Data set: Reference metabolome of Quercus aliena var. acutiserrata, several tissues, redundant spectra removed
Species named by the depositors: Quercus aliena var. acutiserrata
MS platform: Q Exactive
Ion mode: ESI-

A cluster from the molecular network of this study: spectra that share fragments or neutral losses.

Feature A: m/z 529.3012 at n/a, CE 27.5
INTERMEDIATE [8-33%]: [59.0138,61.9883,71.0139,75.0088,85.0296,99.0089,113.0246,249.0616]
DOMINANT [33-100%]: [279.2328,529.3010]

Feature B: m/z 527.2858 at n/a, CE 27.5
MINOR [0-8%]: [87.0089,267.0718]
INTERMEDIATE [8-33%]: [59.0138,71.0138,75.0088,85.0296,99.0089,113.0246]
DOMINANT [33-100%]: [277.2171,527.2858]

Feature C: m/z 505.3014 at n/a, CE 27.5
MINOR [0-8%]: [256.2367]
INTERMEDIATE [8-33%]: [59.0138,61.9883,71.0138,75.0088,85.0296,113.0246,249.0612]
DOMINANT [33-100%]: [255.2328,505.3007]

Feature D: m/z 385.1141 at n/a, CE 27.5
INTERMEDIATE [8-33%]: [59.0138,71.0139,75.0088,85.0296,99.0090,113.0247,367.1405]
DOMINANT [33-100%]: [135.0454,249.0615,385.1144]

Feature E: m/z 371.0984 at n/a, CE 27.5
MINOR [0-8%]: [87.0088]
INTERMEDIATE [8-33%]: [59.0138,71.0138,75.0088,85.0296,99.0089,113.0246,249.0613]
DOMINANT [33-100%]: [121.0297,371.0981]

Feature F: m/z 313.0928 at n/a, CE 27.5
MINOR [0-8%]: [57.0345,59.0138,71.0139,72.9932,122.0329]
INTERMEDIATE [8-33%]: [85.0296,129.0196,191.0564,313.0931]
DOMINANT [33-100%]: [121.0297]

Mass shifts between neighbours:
C - E: 134.2030 (+C9H26)
B - E: 156.1874 (+C11H24)
A - E: 158.2028 (+C11H26)
D - E: 14.0157 (+CH2)
E - F: 58.0056 (+C2H2O2)

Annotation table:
E: [M-H]- of 6-(3-benzoyloxy-2-hydroxypropoxy)-3,4,5-trihydroxyoxane-2-carboxylic acid (C16H20O10); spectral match. O=C(OCC(O)COC1OC(C(=O)O)C(O)C(O)C1O)c1ccccc1 A positional isomer or stereoisomer could give the same spectrum.
C: The ion is C25H45O10-. Class: Fatty Acyls.
B: C27H43O10-; most likely C27H44O10 as [M-H]-. No structure assigned.
A: The ion is C27H45O10-.
D: Level 3: related to the [M-H]- ion of 6-(3-benzoyloxy-2-hydroxypropoxy)-3,4,5-trihydroxyoxane-2-carboxylic acid, O=C(OCC(O)COC1OC(C(=O)O)C(O)C(O)C1O)c1ccccc1, with +CH2 (+14.0157 Da). (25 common, 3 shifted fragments) Formula C17H22O10, [M-H]-. Probably one more CH2 (methylated form or homolog); the site is not known.
F: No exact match. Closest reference: 6-(3-benzoyloxy-2-hydroxypropoxy)-3,4,5-trihydroxyoxane-2-carboxylic acid, O=C(OCC(O)COC1OC(C(=O)O)C(O)C(O)C1O)c1ccccc1 ([M-H]- 371.0984), shifted by -58.0055 (-C2H2O2). 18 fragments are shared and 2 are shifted. That gives C14H18O8 ([M-H]-). Treat the relationship as a lead only.
